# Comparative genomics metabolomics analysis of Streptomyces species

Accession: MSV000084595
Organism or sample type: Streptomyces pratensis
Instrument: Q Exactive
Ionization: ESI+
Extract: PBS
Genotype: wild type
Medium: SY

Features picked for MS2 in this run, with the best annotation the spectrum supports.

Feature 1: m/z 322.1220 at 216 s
125.0170 90 C5H5N2S+
126.0249 5
219.0587 100 C11H11N2OS+
278.1321 71 C14H20N3OS+ loss of CO2
322.1212 4 precursor
Annotation: Best formula C15H19N3O3S as [M+H]+; not identified further.

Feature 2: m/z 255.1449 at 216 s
70.0658 27 C4H8N+
97.0764 2 C5H9N2+
112.0872 39 C5H10N3+
116.0708 9 C5H10NO2+
123.0555 20 C6H7N2O+
140.0816 3 C6H10N3O+
142.0479 3
151.1230 3 C9H15N2+
152.0706 3 C8H10NO2+
158.0925 23 C6H12N3O2+ loss of C5H7NO
192.1133 3 C10H14N3O+ loss of CH5NO2
196.0970 5 C10H14NO3+ loss of CH5N3
238.1188 9 C11H16N3O3+ loss of NH3
255.1458 100 precursor
Annotation: Ion C11H19N4O3+, likely [M+H]+ of C11H18N4O3; structure open. Class: Carboxylic acids and derivatives.

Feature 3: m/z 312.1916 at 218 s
70.0658 38 C4H8N+
72.0815 9 C4H10N+
83.0610 9 C4H7N2+
84.0812 10 C5H10N+
86.0969 5 C5H12N+
95.0609 14 C5H7N2+
110.0716 73 C5H8N3+
116.0708 9 C5H10NO2+
156.0769 13 C6H10N3O2+
169.1339 10 C9H17N2O+
197.1287 11 C10H17N2O2+
213.1234 27 C10H17N2O3+ loss of C5H9NO
266.1861 26 C14H24N3O2+ loss of CH2O2
312.1916 100 precursor
Annotation: Ion C15H26N3O4+, likely [M+H]+ of C15H25N3O4; structure open.
Chance of each structure for C15H25N3O4 [M+H]+: O=C(CCCCCCCCO)NC(Cc1cnc[nH]1)C(=O)O (in silico), p=10%; CCCCCCCC(O)C(=O)NC(Cc1cnc[nH]1)C(=O)O (in silico), p=7%; CCCCCC1OC(O)CC1n1cnc(CC(N)C(=O)O)c1, p=4%; none of these, p=79%

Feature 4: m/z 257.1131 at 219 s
80.0501 3 C5H6N+
82.0657 9 C5H8N+
97.0288 3 C5H5O2+
108.0447 43 C6H6NO+
109.0526 2
125.0711 35 C6H9N2O+
126.0789 3
149.0233 11 C8H5O3+
240.0865 46 C11H14NO5+ loss of NH3
257.1131 100 precursor
Annotation: Ion C11H17N2O5+, likely [M+H]+ of C11H16N2O5; structure open.
Chance of each structure for C11H16N2O5 [M+H]+: 1-(beta-Ribofuranosyl)-1,4-dihydronicotinamide, NC(=O)C1=CN(C2OC(CO)C(O)C2O)C=CC1, p=47%; NC(=O)C1=CN(C2(O)COC(CO)C2O)C=CC1, p=3%; none of these, p=50%

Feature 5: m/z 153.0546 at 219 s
79.0548 26 C6H7+ loss of C2H2O3
81.0707 8 C6H9+ loss of C2O3
95.0498 12 C6H7O+ loss of C2H2O2
97.0289 11 C5H5O2+ loss of C3H4O
97.0653 9 C6H9O+ loss of C2O2
107.0496 40 C7H7O+ loss of CH2O2
107.0859 10
110.0352 8
111.0444 9 C6H7O2+ loss of C2H2O
125.0235 15 C6H5O3+ loss of C2H4
125.0599 22 C7H9O2+ loss of CO
125.0710 8
135.0442 100 C8H7O2+ loss of H2O
153.0546 21 precursor
Annotation: The ion is C8H9O3+.

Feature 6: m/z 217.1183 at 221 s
70.0658 75 C4H8N+
112.0760 100 C6H10NO+
115.0869 13 C5H11N2O+
116.0709 5 C5H10NO2+
157.0972 13 C7H13N2O2+ loss of C2H4O2
158.0812 4 C7H12NO3+ loss of C2H5NO
175.1077 14 C7H15N2O3+ loss of C2H2O
Annotation: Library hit: 2,5-Bis(acetylamino)pentanoic acid; C9H16N2O4; [M+H]+; CC(=O)NCCCC(NC(C)=O)C(=O)O.

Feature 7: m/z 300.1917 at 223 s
72.0815 29 C4H10N+
84.0814 80 C5H10N+
98.0969 66 C6H12N+
112.0762 17 C6H10NO+
126.0915 52 C7H12NO+
127.0868 18 C6H11N2O+
130.0865 26 C6H12NO2+
138.0915 31 C8H12NO+
156.1021 17 C8H14NO2+
173.1284 19 C8H17N2O2+
201.1234 74 C9H17N2O3+ loss of C5H9NO
256.1656 23 C12H22N3O3+ loss of C2H4O
282.1812 70 C14H24N3O3+ loss of H2O
300.1921 100 precursor
Annotation: Ion formula probably C14H26N3O4+.

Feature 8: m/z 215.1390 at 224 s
70.0659 29 C4H8N+
72.0815 51 C4H10N+
84.0451 5 C4H6NO+
116.0710 100 C5H10NO2+ loss of C5H9NO
130.0501 4
173.0926 4
215.1389 14 precursor
Annotation: Tentative: Valylproline (C10H18N2O3, [M+H]+), CC(C)C(N)C(=O)N1CCCC1C(=O)O, or a close isomer.

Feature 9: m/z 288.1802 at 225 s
72.0815 6 C4H10N+
86.0970 8 C5H12N+
95.0497 6 C6H7O+
95.0861 8 C7H11+
104.0711 7 C4H10NO2+
140.1071 7 C8H14NO+
158.1177 17 C8H16NO2+
206.1541 12 C13H20NO+ loss of CH6O4
222.1490 8 C13H20NO2+ loss of CH6O3
224.1646 17 C13H22NO2+ loss of CH2O2 + H2O
234.1490 13 C14H20NO2+ loss of 3 H2O
252.1595 53 C14H22NO3+ loss of 2 H2O
270.1700 44 C14H24NO4+ loss of H2O
288.1802 100 precursor
Annotation: Ion C14H26NO5+, likely [M+H]+ of C14H25NO5; structure open.

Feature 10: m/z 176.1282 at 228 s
70.0658 9 C4H8N+
81.0705 33 C6H9+ loss of C2H9NO3
88.0399 28 C3H6NO2+ loss of C5H12O
95.0860 22 C7H11+ loss of CH7NO3
98.0969 79 C6H12N+ loss of C2H6O3
99.0809 9 C6H11O+ loss of C2H7NO2
100.1126 17 C6H14N+ loss of C2H4O3
112.0761 11 C6H10NO+ loss of C2H8O2
116.1073 100 C6H14NO+ loss of C2H4O2
123.0807 18 C8H11O+ loss of 2 H2O + NH3
140.1070 11 C8H14NO+ loss of 2 H2O
141.0910 9 C8H13O2+ loss of H2O + NH3
158.1176 28 C8H16NO2+ loss of H2O
176.1285 17 precursor
Annotation: Ion C8H18NO3+, likely [M+H]+ of C8H17NO3; structure open.
Chance of each structure for C8H17NO3 [M+H]+: CCCCC(O)C(N)CC(=O)O (in silico), p=5%; Statine, CC(C)CC(N)C(O)CC(=O)O, p=5%; none of these, p=90%

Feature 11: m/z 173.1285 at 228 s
70.0658 4 C4H8N+
81.0704 2 C6H9+ loss of C2H8N2O2
83.0861 2 C6H11+ loss of C2H6N2O2
90.9038 5
93.0705 7 C7H9+ loss of CH8N2O2
95.0861 9 C7H11+ loss of CH6N2O2
98.9848 3
110.0968 28 C7H12N+ loss of CH5NO2
116.0710 2 C5H10NO2+ loss of C3H7N
138.0914 16 C8H12NO+ loss of H2O + NH3
149.9405 10
155.1179 14 C8H15N2O+ loss of H2O
156.1021 33 C8H14NO2+ loss of NH3
173.1286 100 precursor
Annotation: The ion is C8H17N2O2+.

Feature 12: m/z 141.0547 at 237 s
71.0499 62 C4H7O+ loss of C3H2O2
81.0341 13 C5H5O+ loss of C2H4O2
85.0290 5 C4H5O2+ loss of C3H4O
95.0496 58 C6H7O+ loss of CH2O2
95.0859 4
113.0600 100 C6H9O2+ loss of CO
123.0442 7 C7H7O2+ loss of H2O
141.0549 47 precursor
Annotation: The ion is C7H9O3+.

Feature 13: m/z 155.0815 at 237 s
71.0499 16 C4H7O+ loss of C3H4N2O
81.0341 21 C5H5O+ loss of C2H6N2O
99.0445 10 C5H7O2+ loss of C2H4N2
109.0288 10 C6H5O2+ loss of CH6N2
109.0764 79 C6H9N2+ loss of CH2O2
127.0391 7
137.0236 10
137.0710 100 C7H9N2O+ loss of H2O
155.0814 69 precursor
Annotation: Ion C7H11N2O2+, likely [M+H]+ of C7H10N2O2; structure open.

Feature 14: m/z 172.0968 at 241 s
70.0658 14 C4H8N+
84.0450 19 C4H6NO+ loss of C4H8O2
85.0654 100 C5H9O+ loss of C3H5NO2
86.0970 15 C5H12N+ loss of C3H2O3
97.0289 12 C5H5O2+ loss of C3H9NO
100.0762 29 C5H10NO+ loss of C3H4O2
102.0554 20 C4H8NO2+ loss of C4H6O
113.0601 60 C6H9O2+ loss of C2H5NO
114.0553 52 C5H8NO2+ loss of C3H6O
128.0709 47 C6H10NO2+ loss of C2H4O
128.1072 14 C7H14NO+ loss of CO2
146.0602 45
156.0116 13
156.1020 13
Annotation: The ion is C8H14NO3+.

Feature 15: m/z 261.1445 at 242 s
84.0450 93 C4H6NO+
86.0970 100 C5H12N+
90.0555 5 C3H8NO2+
102.0554 19 C4H8NO2+
129.0659 6 C5H9N2O2+
130.0500 11 C5H8NO3+
132.1021 67 C6H14NO2+
136.0759 5 C8H10NO+
141.0658 7 C6H9N2O2+
148.0605 8 C5H10NO4+
156.0656 11 C7H10NO3+
197.1286 74 C10H17N2O2+ loss of CH2O2 + H2O
225.1233 7 C11H17N2O3+ loss of 2 H2O
243.1340 60 C11H19N2O4+ loss of H2O
Annotation: Ion C11H21N2O5+, likely [M+H]+ of C11H20N2O5; structure open.
Chance of each structure for C11H20N2O5 [M+H]+: glutamylisoleucine, CCC(C)C(NC(=O)C(N)CCC(=O)O)C(=O)O, p=43%; Glu-Leu, CC(C)CC(NC(=O)C(N)CCC(=O)O)C(=O)O, p=3%; gamma-Glu-Ile, CCC(C)C(NC(=O)CCC(N)C(=O)O)C(=O)O, p=3%; none of these, p=51%

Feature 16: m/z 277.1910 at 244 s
84.0814 95 C5H10N+
86.0970 4 C5H12N+
130.0864 22 C6H12NO2+
148.1121 92 C10H14N+
232.1695 23 C15H22NO+ loss of CH3NO
277.1910 100 precursor
Annotation: The ion is C16H25N2O2+.

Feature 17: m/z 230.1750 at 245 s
82.0658 9 C5H8N+
94.0656 7 C6H8N+
95.0497 9 C6H7O+
96.0812 6 C6H10N+
100.1125 23 C6H14N+
104.0711 6 C4H10NO2+
126.0915 7 C7H12NO+
138.0916 5
164.1435 19 C11H18N+ loss of CH6O3
166.1591 37 C11H20N+ loss of CH2O2 + H2O
182.1539 10 C11H20NO+ loss of CH4O2
194.1541 31 C12H20NO+ loss of 2 H2O
212.1646 82 C12H22NO2+ loss of H2O
230.1751 100 precursor
Annotation: Ion C12H24NO3+, likely [M+H]+ of C12H23NO3; structure open.

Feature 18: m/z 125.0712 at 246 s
79.0185 20 C5H3O+ loss of CH6N2
79.0548 6
82.0532 5
95.0609 29 C5H7N2+ loss of CH2O
97.0289 15
107.0607 100 C6H7N2+ loss of H2O
125.0711 50 precursor
Annotation: Ion C6H9N2O+, likely [M+H]+ of C6H8N2O; structure open.
Chance of each structure for C6H8N2O [M+H]+: 2-pyrazin-2-ylethanol, OCCc1cnccn1, p=49%; 3-(1H-imidazol-5-yl)prop-2-en-1-ol, OCC=Cc1cnc[nH]1, p=8%; none of these, p=43%

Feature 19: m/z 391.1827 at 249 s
71.0863 7 C5H11+
84.0451 6 C4H6NO+
86.0970 45 C5H12N+
149.0234 100 C8H5O3+
167.0340 6 C8H7O4+
173.0557 6 C6H9N2O4+
201.1241 5 C9H17N2O3+
258.1445 11 C11H20N3O4+
286.1407 4 C12H20N3O5+
Annotation: Ion C15H27N4O8+, likely [M+H]+ of C15H26N4O8; structure open.

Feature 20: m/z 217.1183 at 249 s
70.0658 79 C4H8N+
112.0760 100 C6H10NO+
115.0868 13 C5H11N2O+
116.0708 4 C5H10NO2+
157.0971 13 C7H13N2O2+ loss of C2H4O2
175.1077 15 C7H15N2O3+ loss of C2H2O
199.1075 4 C9H15N2O3+ loss of H2O
Annotation: Level 2: 2,5-Bis(acetylamino)pentanoic acid | C9H16N2O4 | [M+H]+ | CC(=O)NCCCC(NC(C)=O)C(=O)O No standard was run, so an isomer is possible.

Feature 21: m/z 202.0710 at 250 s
70.0658 33 C4H8N+
71.0691 18
72.0451 11 C3H6NO+
82.0657 31 C5H8N+
84.0450 100 C4H6NO+
85.0289 7 C4H5O2+
110.0604 32 C6H8NO+ loss of C2H4O4
114.0552 20 C5H8NO2+ loss of C3H4O3
128.0708 20 C6H10NO2+ loss of C2H2O3
138.0550 50 C7H8NO2+ loss of CH2O2 + H2O
142.0500 33 C6H8NO3+ loss of C2H4O2
156.0656 29 C7H10NO3+ loss of CH2O2
184.0606 32 C8H10NO4+ loss of H2O
202.0709 33 precursor
Annotation: The ion is C8H12NO5+. Class: Carboxylic acids and derivatives.
Chance of each structure for C8H13NO6 [M+H-H2O]+: 2-(1-carboxyethylamino)pentanedioic acid, CC(NC(CCC(=O)O)C(=O)O)C(=O)O, p=18%; none of these, p=82%

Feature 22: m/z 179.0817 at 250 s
91.0223 13
91.0554 14 C7H7+ loss of C2H4N2O2
105.0711 14 C8H9+ loss of CH2N2O2
119.0494 17 C8H7O+ loss of CH4N2O
123.0928 29 C7H11N2+ loss of C2O2
133.0657 22
133.0770 17 C8H9N2+ loss of CH2O2
137.0607 43 C8H9O2+ loss of CH2N2
137.0716 13 C7H9N2O+ loss of C2H2O
151.0862 44 C8H11N2O+ loss of CO
161.0266 21
161.0602 20
161.0722 32 C9H9N2O+ loss of H2O
179.0818 100 precursor
Annotation: The ion is C9H11N2O2+.

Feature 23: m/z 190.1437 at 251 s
70.0658 9 C4H8N+
81.0705 6 C6H9+
95.0860 30 C7H11+ loss of C2H9NO3
109.1016 100 C8H13+ loss of CH7NO3
111.1172 15 C8H15+ loss of CH5NO3
112.0760 10 C6H10NO+ loss of C3H10O2
119.0857 7 C9H11+ loss of H9NO3
120.0808 7 C8H10N+ loss of CH10O3
137.0961 29 C9H13O+ loss of 2 H2O + NH3
154.0866 7
154.1227 48 C9H16NO+ loss of 2 H2O
155.1066 10 C9H15O2+ loss of H2O + NH3
172.1332 69 C9H18NO2+ loss of H2O
190.1439 38 precursor
Annotation: Ion C9H20NO3+, likely [M+H]+ of C9H19NO3; structure open.

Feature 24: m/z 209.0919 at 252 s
80.0501 8 C5H6N+
133.0761 11 C8H9N2+ loss of C2H4O3
161.0710 100 C9H9N2O+ loss of CH4O2
173.0712 4 C10H9N2O+ loss of 2 H2O
191.0818 10 C10H11N2O2+ loss of H2O
209.0924 13 precursor
Annotation: The ion is C10H13N2O3+.

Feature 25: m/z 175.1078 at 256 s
70.0659 29 C4H8N+
73.0767 17 C3H9N2+
100.0761 100 C5H10NO+ loss of C2H5NO2
112.0761 21 C6H10NO+ loss of CH5NO2
115.0869 23 C5H11N2O+ loss of C2H4O2
116.0709 28 C5H10NO2+ loss of C2H5NO
133.0973 30 C5H13N2O2+ loss of C2H2O
175.1075 5 precursor
Annotation: Ion C7H15N2O3+, likely [M+H]+ of C7H14N2O3; structure open.
Chance of each structure for C7H14N2O3 [M+H]+: N-Alpha-Acetyl-Ornithine, CC(=O)NC(CCCN)C(=O)O, p=9%; 2-(3-acetamidopropylamino)acetic acid, CC(=O)NCCCNCC(=O)O, p=5%; CC(=O)NCCCN(O)C(C)=O, p=4%; none of these, p=82%

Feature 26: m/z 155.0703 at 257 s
71.0498 27 C4H7O+ loss of C4H4O2
81.0341 30 C5H5O+ loss of C3H6O2
81.0705 46 C6H9+ loss of C2H2O3
91.0547 100 C7H7+ loss of CH2O2 + H2O
95.0496 46 C6H7O+ loss of C2H4O2
99.0445 16 C5H7O2+ loss of C3H4O
109.0287 16 C6H5O2+ loss of C2H6O
109.0651 68 C7H9O+ loss of CH2O2
109.0763 20
127.0391 11 C6H7O3+ loss of C2H4
137.0234 15
137.0596 22 C8H9O2+ loss of H2O
137.0708 37
155.0699 23 precursor
Annotation: Ion C8H11O3+, likely [M+H]+ of C8H10O3; structure open.

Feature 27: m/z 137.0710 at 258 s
70.0659 16 C4H8N+ loss of C3HNO
79.0549 19 C6H7+ loss of CH2N2O
83.0134 25
83.0497 23 C5H7O+ loss of C2H2N2
93.0452 100 C5H5N2+ loss of C2H4O
93.0703 42
95.0496 50 C6H7O+ loss of CH2N2
97.0658 19 C6H9O+ loss of CN2
97.0765 70
98.0605 23 C5H8NO+ loss of C2HN
111.0080 16
111.0444 74
121.0291 70
121.0402 64 C6H5N2O+ loss of CH4
Annotation: The ion is C7H9N2O+.

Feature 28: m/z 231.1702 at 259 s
86.0970 5 C5H12N+
95.0860 15 C7H11+
109.1015 16 C8H13+
119.0857 4 C9H11+
137.0961 30 C9H13O+ loss of C2H10N2O2
154.1226 21 C9H16NO+ loss of C2H7NO2
155.1066 6 C9H15O2+ loss of C2H8N2O
172.1331 20 C9H18NO2+ loss of C2H5NO
196.1332 18 C11H18NO2+ loss of H2O + NH3
214.1437 100 C11H20NO3+ loss of NH3
231.1702 30 precursor
Annotation: The ion is C11H23N2O3+.

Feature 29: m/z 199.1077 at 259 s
70.0658 44 C4H8N+
86.0606 9 C4H8NO+
98.0605 100 C5H8NO+
112.0760 10 C6H10NO+ loss of C3H5NO2
115.0868 5 C5H11N2O+ loss of C4H4O2
120.0446 5 C7H6NO+ loss of C2H9NO2
140.0706 14 C7H10NO2+ loss of C2H5NO
157.0972 61 C7H13N2O2+ loss of C2H2O
Annotation: The ion is C9H15N2O3+.

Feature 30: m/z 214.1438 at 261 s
70.0658 5 C4H8N+
93.0704 8 C7H9+
95.0860 33 C7H11+
109.1016 28 C8H13+
111.1173 4 C8H15+
115.0870 5
119.0858 10 C9H11+ loss of C2H9NO3
136.1123 6 C9H14N+ loss of C2H6O3
137.0962 56 C9H13O+ loss of C2H7NO2
154.1228 34 C9H16NO+ loss of C2H4O2
155.1067 9 C9H15O2+ loss of C2H5NO
172.1333 32 C9H18NO2+ loss of C2H2O
196.1333 27 C11H18NO2+ loss of H2O
214.1438 100 precursor
Annotation: The ion is C11H20NO3+. Co-elutes with 28, which gives this ion as a fragment: possibly formed in the source.

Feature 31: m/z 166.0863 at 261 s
103.0547 6 C8H7+ loss of CH5NO2
120.0811 100 C8H10N+ loss of CH2O2
148.0392 11
166.0863 30 precursor
Annotation: The ion is C9H12NO2+.

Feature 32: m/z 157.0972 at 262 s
70.0658 73 C4H8N+ loss of C3H5NO2
86.0606 17 C4H8NO+ loss of C3H5NO
98.0605 100 C5H8NO+ loss of C2H5NO
115.0868 6 C5H11N2O+ loss of C2H2O
Annotation: The ion is C7H13N2O2+.

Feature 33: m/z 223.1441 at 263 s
82.0657 6 C5H8N+
87.0446 7 C4H7O2+
94.0656 74 C6H8N+
96.0812 18 C6H10N+
98.0605 32 C5H8NO+
116.0709 47 C5H10NO2+
120.0810 100 C8H10N+
122.0966 28 C8H12N+
124.0759 15 C7H10NO+ loss of C5H9NO
142.0863 29 C7H12NO2+ loss of C5H7N
150.0914 17 C9H12NO+ loss of C3H7NO
180.1019 50 C10H14NO2+ loss of C2H5N
206.1175 27 C12H16NO2+ loss of NH3
223.1441 70 precursor
Annotation: The ion is C12H19N2O2+.
